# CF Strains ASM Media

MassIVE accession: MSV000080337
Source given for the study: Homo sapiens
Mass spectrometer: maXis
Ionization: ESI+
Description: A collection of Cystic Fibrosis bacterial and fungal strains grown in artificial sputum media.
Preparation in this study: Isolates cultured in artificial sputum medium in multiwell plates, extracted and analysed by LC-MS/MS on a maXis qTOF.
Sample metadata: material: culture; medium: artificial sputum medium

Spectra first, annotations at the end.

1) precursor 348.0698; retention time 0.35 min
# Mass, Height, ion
54.9209, 69, 
84.0832, 69, 
85.0265, 132, 
97.0297, 136, C5H5O2+
98.9847, 86, 
112.0934, 88, 
116.0700, 69, C5H10NO2+
119.0297, 103, 
135.0659, 73, 
136.0619, 1000, C5H6N5+
164.0302, 73, 
180.8988, 109, 
191.0014, 69, 
217.0625, 93, 
2) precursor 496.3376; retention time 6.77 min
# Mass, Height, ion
125.0941, 204, 
143.1039, 121, 
153.1296, 160, 
184.0737, 1000, C5H15NO4P+
185.0770, 162, 
211.0862, 130, 
212.1009, 110, 
313.2790, 147, 
329.1550, 149, 
332.9472, 118, 
353.1075, 156, 
353.1544, 118, 
479.1959, 118, 
494.2405, 136, 
3) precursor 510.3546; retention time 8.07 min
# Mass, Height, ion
98.9870, 127, 
109.0957, 113, 
137.1345, 131, 
174.0623, 119, 
205.0929, 125, 
258.1414, 125, 
266.2914, 148, 
277.2824, 115, 
338.3394, 281, C22H44NO+
339.3515, 117, 
357.8204, 125, 
369.3357, 1000, C23H45O3+
370.3413, 240, 
370.3862, 137, 
4) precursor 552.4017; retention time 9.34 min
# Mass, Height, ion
97.1023, 110, C7H13+
259.1484, 118, 
264.2682, 1000, C18H34N+
265.2712, 304, 
266.3012, 116, 
278.2859, 160, C19H36N+
282.2788, 245, C18H36NO+
283.2791, 116, 
316.2210, 281, 
380.3845, 142, 
381.3853, 121, 
411.3800, 310, C26H51O3+
412.3873, 290, 
550.6215, 278, 
5) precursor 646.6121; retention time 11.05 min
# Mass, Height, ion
200.1214, 165, 
212.0919, 140, 
250.2594, 140, 
252.2701, 170, C17H34N+
260.1632, 140, 
262.2553, 1000, C18H32N+
264.2680, 936, C18H34N+
265.2693, 291, 
267.1224, 145, 
282.2779, 344, C18H36NO+
349.3317, 140, 
587.5827, 202, 
588.5356, 145, C38H70NO3+ loss of C4H10
605.4070, 142, 
6) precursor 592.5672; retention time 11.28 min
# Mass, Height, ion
121.1049, 159, 
149.0159, 177, 
153.1279, 180, C10H17O+
262.2530, 1000, C18H32N+
263.2589, 284, 
264.2690, 626, C18H34N+
265.2741, 168, 
280.2649, 270, C18H34NO+
309.3162, 191, C21H41O+
310.3075, 186, 
327.3346, 325, 
455.0103, 162, 
488.3163, 197, 
590.5770, 229, 
7) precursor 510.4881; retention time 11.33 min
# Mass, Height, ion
95.0867, 190, C7H11+
133.0842, 255, 
183.2227, 190, 
228.2312, 176, C14H30NO+
236.2330, 346, 
252.2698, 156, C17H34N+
264.2673, 1000, C18H34N+
264.3263, 142, 
265.2727, 555, 
282.2764, 298, 
303.0826, 142, 
361.0126, 147, 
469.3761, 161, 
507.4993, 168, 
8) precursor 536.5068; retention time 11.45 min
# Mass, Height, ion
147.0669, 137, 
149.0429, 126, 
151.9375, 124, 
245.2292, 122, 
262.2527, 545, C18H32N+
263.2544, 470, 
264.2678, 412, C18H34N+
280.2640, 182, C18H34NO+
282.2790, 1000, C18H36NO+
299.0632, 276, 
299.3023, 274, 
300.0689, 227, 
449.2545, 137, 
533.4698, 137, 
9) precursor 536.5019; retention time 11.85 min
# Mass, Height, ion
110.1107, 119, 
113.1017, 102, 
137.1345, 127, 
187.0251, 110, 
217.1182, 119, 
239.1374, 110, 
252.2675, 224, C17H34N+
264.2680, 1000, C18H34N+
265.2732, 160, 
281.2931, 174, 
281.3173, 115, 
282.2764, 819, 
283.2869, 243, 
299.3098, 207, 
10) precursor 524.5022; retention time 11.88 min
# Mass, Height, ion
167.0817, 129, 
212.1299, 119, 
217.9423, 104, 
250.2543, 1000, C17H32N+
251.2566, 252, 
254.2853, 104, C17H36N+
260.1675, 242, 
264.2695, 532, C18H34N+
265.2693, 156, 
265.3065, 117, 
268.2653, 165, C17H34NO+
282.2788, 145, C18H36NO+
286.1853, 186, 
522.5979, 336, 

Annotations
1 (348.0698): Ion C10H15N5O7P+, likely [M+H]+ of C10H14N5O7P; structure open.
Structure candidates for C10H14N5O7P [M+H]+, most likely first: 2'-Adenylic acid, Nc1ncnc2c1ncn2C1OC(CO)C(O)C1OP(=O)(O)O, p=0.49; 3'-AMP, Nc1ncnc2c1ncn2C1OC(CO)C(OP(=O)(O)O)C1O, p=0.15; adenosine 5'-monophosphate, Nc1ncnc2c1ncn2C1OC(COP(=O)(O)O)C(O)C1O, p=0.07; Nc1ncnc2c1ncn2C1OC(CO)C2OP(O)(O)(O)OC21, p=0.03; none of these, p=0.26
2 (496.3376): Lipid: LPC 16:0 (C24H50NO7P, [M+H]+).
3 (510.3546): Best ion formula, uncertain: C25H53NO7P+. Likely class: Glycerophospholipids. (p = 0.81)
4 (552.4017): Lipid: LPE 23:0 (C28H58NO7P, [M+H]+).
5 (646.6121): Level 3: Cer 42:3;O2 | C42H79NO3 | [M+H]+. Sum composition; the individual chains are not resolved.
6 (592.5672): ceramide; Cer 38:2;O2; C38H73NO3; [M+H]+.
7 (510.4881): Cer 18:1;O2/14:0, C32H63NO3, [M+H]+; ceramide by its class-specific fragments. Double-bond positions are not determined.
8 (536.5068): Lipid: Cer 34:2;O2 (C34H65NO3, [M+H]+). Sum composition; the individual chains are not resolved.
9 (536.5019): Fragments are those of a ceramide. Mass fits Cer 18:1;O2/16:1, C34H65NO3, as [M+H]+.
10 (524.5022): [M+H]+ of Cer 33:1;O2, C33H65NO3 (rule-based lipid annotation).
